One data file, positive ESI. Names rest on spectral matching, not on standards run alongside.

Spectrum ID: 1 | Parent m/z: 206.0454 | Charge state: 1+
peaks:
mz=60.0449 int=6; mz=70.0654 int=3; mz=72.0810 int=4; mz=80.0497 int=13; mz=84.0809 int=6; mz=86.0966 int=3; mz=108.0444 int=100 "C6H6NO+ loss of C4H2O3"; mz=109.0478 int=7
mz=120.0808 int=24; mz=160.0394 int=12 "C9H6NO2+ loss of CH2O2"; mz=160.0967 int=3; mz=178.0499 int=21 "C9H8NO3+ loss of CO"; mz=187.1155 int=5; mz=206.0452 int=6 "C10H8NO4+ precursor"
//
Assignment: Composition C10H8NO4+; not identified further. (p = 0.99). Observed at 42 s.

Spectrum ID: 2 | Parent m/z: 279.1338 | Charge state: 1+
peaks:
mz=70.0655 int=23 "C4H8N+ pyrrolinium (proline/pyrrolidine immonium)"; mz=84.0809 int=3 "C5H10N+ loss of C9H9NO4"; mz=86.0965 int=3 "C5H12N+ loss of C9H7NO4"; mz=91.0542 int=4 "C7H7+ benzyl/tropylium"; mz=114.0550 int=4 "C5H8NO2+ (*N1CCCC1C(=O)O)"; mz=116.0706 int=100 "C5H10NO2+ (*N1CCCC1C(=O)O)"; mz=117.0740 int=6; mz=119.0492 int=5 "C8H7O+ loss of C6H12N2O3"
mz=120.0807 int=12 "C8H10N+ phenylalanine immonium"; mz=132.0655 int=10 "C5H10NO3+ loss of C9H9NO"; mz=136.0757 int=92 "C8H10NO+ tyrosine immonium"; mz=137.0792 int=8; mz=147.0441 int=3 "C9H7O2+ loss of C5H12N2O2"; mz=234.1122 int=3 "C13H16NO3+ loss of CH3NO"; mz=262.1071 int=5 "C14H16NO4+ loss of NH3"; mz=279.1332 int=19 "C14H19N2O4+ precursor"
//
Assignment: [M+H]+ of tyrosyl-proline (C14H18N2O4); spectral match. c1cc(O)ccc1CC(N)C(=O)N1CCCC1C(=O)O. (Organic acids and derivatives > Carboxylic acids and derivatives). Observed at 43 s.

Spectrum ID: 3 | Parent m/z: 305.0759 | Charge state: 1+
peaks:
mz=70.0291 int=7 "C3H4NO+"; mz=70.0655 int=13 "C4H8N+"; mz=72.0811 int=22; mz=74.0604 int=6; mz=84.0446 int=9 "C4H6NO+"; mz=84.0809 int=16; mz=86.0965 int=99; mz=88.0394 int=11 "C3H6NO2+"
mz=101.0710 int=6; mz=102.0549 int=8 "C4H8NO2+"; mz=110.0713 int=9; mz=116.0493 int=14 "C8H6N+ loss of C6H7NO6"; mz=116.0705 int=7; mz=127.0501 int=25 "C5H7N2O2+ loss of C9H6O4"; mz=129.1023 int=7; mz=130.0501 int=7 "C5H8NO3+ loss of C9H5NO3"
mz=130.0861 int=8; mz=132.1019 int=23; mz=144.0445 int=33 "C9H6NO+ loss of C5H7NO5"; mz=145.0607 int=8; mz=148.0606 int=6; mz=159.0917 int=13 "C10H11N2+ loss of C4H2O6"; mz=172.0393 int=100 "C10H6NO2+ loss of C4H7NO4"; mz=173.0425 int=11
mz=173.0560 int=7 "C6H9N2O4+ loss of C8H4O2"; mz=187.0864 int=9 "C11H11N2O+ loss of C3H2O5"; mz=187.1440 int=7; mz=189.0659 int=11 "C10H9N2O2+ loss of C4H4O4"; mz=190.0499 int=53 "C10H8NO3+ loss of C4H5NO3"; mz=199.0502 int=13 "C11H7N2O2+ loss of C3H6O4"; mz=201.1233 int=65; mz=202.1264 int=8
mz=215.0818 int=20 "C12H11N2O2+ loss of C2H2O4"; mz=229.1182 int=11; mz=241.0604 int=7 "C13H9N2O3+ loss of CH2O2 + H2O"; mz=305.0764 int=74 "C14H13N2O6+ precursor"
//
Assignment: Likely formula C14H12N2O6 ([M+H]+, ion C14H13N2O6+). Class: Carboxylic acids and derivatives. (p = 0.99). Observed at 43 s.

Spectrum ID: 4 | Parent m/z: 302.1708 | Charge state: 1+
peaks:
mz=70.0654 int=7 "C4H8N+"; mz=72.0811 int=3; mz=84.0809 int=4; mz=86.0602 int=13 "C4H8NO+"; mz=86.0965 int=26 "C5H12N+"; mz=102.0913 int=6 "C5H12NO+"; mz=116.0706 int=5 "C5H10NO2+ loss of C8H14N2O3"; mz=132.0656 int=100 "C5H10NO3+ loss of C8H14N2O2"
mz=133.0690 int=5; mz=143.1179 int=39 "C7H15N2O+ loss of C6H9NO4"; mz=171.1130 int=6 "C8H15N2O2+ loss of C5H9NO3"
//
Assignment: Likely formula C13H23N3O5 ([M+H]+, ion C13H24N3O5+). Class: Carboxylic acids and derivatives. (p = 0.98). Observed at 43 s.
Chance of each structure for C13H23N3O5 [M+H]+: 0.27 CC(C)CC(NC(=O)CN)C(=O)N1CC(O)CC1C(=O)O; 0.06 CCC(C)C(NC(=O)CN)C(=O)N1CC(O)CC1C(=O)O (in silico); 0.67 none of these

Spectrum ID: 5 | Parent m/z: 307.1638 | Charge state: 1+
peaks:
mz=58.0657 int=4 "C3H8N+"; mz=60.0448 int=1 "C2H6NO+"; mz=70.0655 int=3 "C4H8N+"; mz=72.0810 int=3 "C4H10N+"; mz=74.0605 int=1 "C3H8NO+"; mz=84.0446 int=2 "C4H6NO+"; mz=84.0810 int=9 "C5H10N+"; mz=86.0965 int=5 "C5H12N+"
mz=88.0395 int=1 "C3H6NO2+"; mz=98.0965 int=3 "C6H12N+"; mz=102.0549 int=1 "C4H8NO2+"; mz=110.0714 int=1; mz=116.0705 int=1 "C5H10NO2+ loss of C11H13NO2"; mz=126.0913 int=2 "C7H12NO+ loss of C9H11NO3"; mz=128.1069 int=2 "C7H14NO+ loss of C9H9NO3"; mz=130.0500 int=1 "C5H8NO3+ loss of C11H15NO"
mz=130.0654 int=1 "C9H8N+ loss of C7H15NO4"; mz=130.0863 int=5 "C6H12NO2+ loss of C10H11NO2"; mz=132.0809 int=2 "C9H10N+ loss of C7H13NO4"; mz=137.1073 int=2 "C8H13N2+ loss of C8H10O4"; mz=152.0705 int=1 "C8H10NO2+ loss of C8H13NO2"; mz=159.0918 int=6 "C10H11N2+ loss of C6H12O4"; mz=170.0602 int=1; mz=172.0392 int=1
mz=173.0428 int=2; mz=174.9691 int=1; mz=175.1187 int=1; mz=191.0535 int=1; mz=216.1033 int=2; mz=236.9707 int=1; mz=261.1596 int=22 "C15H21N2O2+ loss of CH2O2"; mz=262.1638 int=4
mz=267.0026 int=2; mz=289.1185 int=2; mz=290.1521 int=1; mz=307.1646 int=100 "C16H23N2O4+ precursor"
//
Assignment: Composition C16H23N2O4+; not identified further. (p = 0.95). Observed at 45 s.

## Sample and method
Sample origin: Mus musculus
MS platform: Q Exactive
Study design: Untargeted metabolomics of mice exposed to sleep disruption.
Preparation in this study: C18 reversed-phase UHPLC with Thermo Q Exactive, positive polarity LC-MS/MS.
Strain: C57BL/6N
Treatment: sleep disruption (group not specified)
Method: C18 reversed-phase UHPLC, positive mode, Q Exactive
Title: ONR MouseStudy
Tags: Sleep disruption
MassIVE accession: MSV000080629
